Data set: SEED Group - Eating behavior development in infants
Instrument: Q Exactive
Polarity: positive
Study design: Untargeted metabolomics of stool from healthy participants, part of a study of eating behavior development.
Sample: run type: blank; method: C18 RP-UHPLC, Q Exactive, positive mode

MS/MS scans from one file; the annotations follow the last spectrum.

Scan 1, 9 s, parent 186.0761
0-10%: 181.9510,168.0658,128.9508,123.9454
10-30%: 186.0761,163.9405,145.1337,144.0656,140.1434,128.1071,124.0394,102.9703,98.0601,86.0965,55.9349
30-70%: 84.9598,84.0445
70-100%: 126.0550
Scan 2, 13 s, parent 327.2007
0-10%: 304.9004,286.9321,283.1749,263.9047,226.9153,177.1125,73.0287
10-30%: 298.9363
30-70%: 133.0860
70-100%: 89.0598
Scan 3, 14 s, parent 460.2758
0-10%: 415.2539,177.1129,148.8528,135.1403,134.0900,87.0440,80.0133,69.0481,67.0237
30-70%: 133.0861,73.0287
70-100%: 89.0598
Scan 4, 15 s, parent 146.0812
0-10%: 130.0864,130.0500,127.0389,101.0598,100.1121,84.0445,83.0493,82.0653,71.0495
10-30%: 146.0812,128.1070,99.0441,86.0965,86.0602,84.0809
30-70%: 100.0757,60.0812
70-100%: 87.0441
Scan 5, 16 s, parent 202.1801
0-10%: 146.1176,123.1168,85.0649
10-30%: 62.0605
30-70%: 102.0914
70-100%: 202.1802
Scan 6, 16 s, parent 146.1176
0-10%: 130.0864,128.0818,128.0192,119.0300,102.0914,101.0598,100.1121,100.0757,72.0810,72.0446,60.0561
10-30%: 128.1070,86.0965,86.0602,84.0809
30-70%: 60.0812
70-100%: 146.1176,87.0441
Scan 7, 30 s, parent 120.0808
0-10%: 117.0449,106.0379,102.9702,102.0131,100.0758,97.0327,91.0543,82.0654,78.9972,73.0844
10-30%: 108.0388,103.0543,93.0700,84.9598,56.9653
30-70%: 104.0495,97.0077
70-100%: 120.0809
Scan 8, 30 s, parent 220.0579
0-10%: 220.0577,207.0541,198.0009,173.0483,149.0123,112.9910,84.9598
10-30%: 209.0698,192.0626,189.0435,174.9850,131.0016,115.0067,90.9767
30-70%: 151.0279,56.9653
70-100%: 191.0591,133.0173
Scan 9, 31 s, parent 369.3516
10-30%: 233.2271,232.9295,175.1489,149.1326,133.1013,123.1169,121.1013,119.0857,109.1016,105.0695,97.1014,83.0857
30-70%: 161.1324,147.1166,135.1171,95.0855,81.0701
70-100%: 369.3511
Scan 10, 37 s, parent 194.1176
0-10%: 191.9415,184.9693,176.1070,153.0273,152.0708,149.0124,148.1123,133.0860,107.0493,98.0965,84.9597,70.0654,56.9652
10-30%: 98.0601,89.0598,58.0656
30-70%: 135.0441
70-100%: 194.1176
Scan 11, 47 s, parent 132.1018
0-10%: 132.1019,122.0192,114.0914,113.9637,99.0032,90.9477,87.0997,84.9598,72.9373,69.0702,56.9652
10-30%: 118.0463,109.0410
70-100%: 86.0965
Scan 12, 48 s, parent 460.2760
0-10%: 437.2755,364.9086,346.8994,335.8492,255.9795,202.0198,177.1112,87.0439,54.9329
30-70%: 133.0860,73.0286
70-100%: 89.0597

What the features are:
1 (186.0761): The ion is C8H12NO4+. Estimated probability 1.00.
Ranked candidates for C8H13NO5 [M+H-H2O]+: 17% CC(=O)NC1C2OCC(O2)C(O)C1O | 83% not listed
Peaks: 186.0761: C8H12NO4+ (precursor) | 168.0658: C8H10NO3+ (H2O lost) | 144.0656: C6H10NO3+ (C2H2O lost) | 126.0550: C6H8NO2+ (C2H4O2 lost) | 124.0394: C6H6NO2+ (C2H6O2 lost) | 98.0601: C5H8NO+ (C3H4O3 lost) | 86.0965: C5H12N+ (C3O4 lost) | 84.0445: C4H6NO+
2 (327.2007): [M+H]+ of C14H30O8: heptaethylene glycol, OCCOCCOCCOCCOCCOCCOCCO.
Ranked candidates for C14H30O8 [M+H]+: 96% heptaethylene glycol, OCCOCCOCCOCCOCCOCCOCCO | 4% not listed
Peaks: 283.1749: C12H27O7+ (C2H4O lost) | 177.1125: C8H17O4+ (piece *CCOCCOCCOCCO) | 133.0860: C6H13O3+ (piece *CCOCCOCCO) | 89.0598: C4H9O2+ (piece *CCOCCO)
3 (460.2758): Likely formula C19H38O11 ([M+NH4]+, ion C19H42NO11+).
Ranked candidates for C19H38O11 [M+NH4]+: 21% O=COCCOCCOCCOCCOCCOCCOCCOCCOCCO (in silico) | 79% not listed
Peaks: 415.2539: C18H39O10+ (CH3NO lost) | 177.1129: C8H17O4+ | 133.0861: C6H13O3+ | 89.0598: C4H9O2+ | 87.0440: C4H7O2+ | 73.0287: C3H5O2+
4 (146.0812): The ion is C6H12NO3+. Estimated probability 1.00.
Peaks: 146.0812: C6H12NO3+ (precursor) | 130.0500: C5H8NO3+ (CH4 lost) | 101.0598: C5H9O2+ (CH3NO lost) | 100.0757: C5H10NO+ (CH2O2 lost) | 99.0441: C5H7O2+ (CH5NO lost) | 87.0441: C4H7O2+ (C2H5NO lost) | 86.0602: C4H8NO+ (C2H4O2 lost) | 84.0809: C5H10N+ (CH2O3 lost) | 84.0445: C4H6NO+ (C2H6O2 lost) | 82.0653: C5H8N+ (CH2O2 + H2O lost) | 71.0495: C4H7O+ (C2H5NO2 lost) | 60.0812: C3H10N+ (C3H2O3 lost)
5 (202.1801): [M+H]+ of 4-Hydroxy-1-(2-hydroxyethyl)-2,2,6,6-tetramethylpiperidine (C11H23NO2); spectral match. CC1(C)CC(O)CC(C)(C)N1CCO.
Peaks: 202.1802: C11H24NO2+ (precursor) | 146.1176: C7H16NO2+ (C4H8 lost) | 123.1168: C9H15+ (C2H9NO2 lost) | 102.0914: C5H12NO+ | 85.0649: C5H9O+ | 62.0605: C2H8NO+
6 (146.1176): The ion is C7H16NO2+. Estimated probability 1.00.
Peaks: 146.1176: C7H16NO2+ (precursor) | 130.0864: C6H12NO2+ (CH4 lost) | 128.1070: C7H14NO+ (H2O lost) | 102.0914: C5H12NO+ (C2H4O lost) | 101.0598: C5H9O2+ (C2H7N lost) | 100.0757: C5H10NO+ (C2H6O lost) | 87.0441: C4H7O2+ (C3H9N lost) | 86.0965: C5H12N+ (C2H4O2 lost) | 86.0602: C4H8NO+ (C3H8O lost) | 84.0809: C5H10N+ (C2H6O2 lost) | 72.0446: C3H6NO+ (C4H10O lost) | 60.0812: C3H10N+ (C4H6O2 lost)
7 (120.0808): The ion is C8H10N+.
Peaks: 120.0809: C8H10N+ (precursor) | 104.0495: C7H6N+ (CH4 lost) | 103.0543: C8H7+ (NH3 lost) | 93.0700: C7H9+ (HCN lost) | 91.0543: C7H7+ (CH3N lost) | 82.0654: C5H8N+ (C3H2 lost)
8 (220.0579): Not annotated.
9 (369.3516): The ion is C27H45+. Likely class: Steroids and steroid derivatives. Estimated probability 1.00.
Peaks: 369.3511: C27H45+ (precursor) | 233.2271: C17H29+ | 175.1489: C13H19+ | 161.1324: C12H17+ | 149.1326: C11H17+ | 147.1166: C11H15+ | 135.1171: C10H15+ | 133.1013: C10H13+ | 123.1169: C9H15+ | 121.1013: C9H13+ | 119.0857: C9H11+ | 109.1016: C8H13+ | 105.0695: C8H9+ | 97.1014: C7H13+ | 95.0855: C7H11+ | 83.0857: C6H11+ | 81.0701: C6H9+
10 (194.1176): The ion is C11H16NO2+. Estimated probability 0.99.
Ranked candidates for C11H16NO2 [M]+: 6% C[N+](C)(C)CC(=O)c1ccc(O)cc1 (in silico) | 4% (4-carboxyphenyl)methyl-trimethylazanium, C[N+](C)(C)Cc1ccc(C(=O)O)cc1 | 90% not listed
Peaks: 194.1176: C11H16NO2+ (precursor) | 176.1070: C11H14NO+ (H2O lost) | 152.0708: C8H10NO2+ (C3H6 lost) | 148.1123: C10H14N+ (CH2O2 lost) | 135.0441: C8H7O2+ (C3H9N lost) | 107.0493: C7H7O+ (C4H9NO lost) | 98.0965: C6H12N+ (C5H4O2 lost) | 98.0601: C5H8NO+ (C6H8O lost) | 70.0654: C4H8N+ | 58.0656: C3H8N+
11 (132.1018): Likely formula C6H13NO2 ([M+H]+, ion C6H14NO2+). Likely class: Carboxylic acids and derivatives. Estimated probability 0.97.
Ranked candidates for C6H13NO2 [M+H]+: 8% Leucine, CC(C)CC(N)C(=O)O | 4% Isoleucine, CCC(C)C(N)C(=O)O | 88% not listed
Peaks: 132.1019: C6H14NO2+ (precursor) | 86.0965: C5H12N+ (CH2O2 lost) | 69.0702: C5H9+ (CH5NO2 lost)
12 (460.2760): Likely formula C19H38O11 ([M+NH4]+, ion C19H42NO11+). Likely class: Carboxylic acids and derivatives.
Ranked candidates for C19H38O11 [M+NH4]+: 21% O=COCCOCCOCCOCCOCCOCCOCCOCCOCCO (in silico) | 79% not listed
Peaks: 202.0198: C3H8NO9+ | 177.1112: C8H17O4+ | 133.0860: C6H13O3+ | 89.0597: C4H9O2+ | 87.0439: C4H7O2+ | 73.0286: C3H5O2+
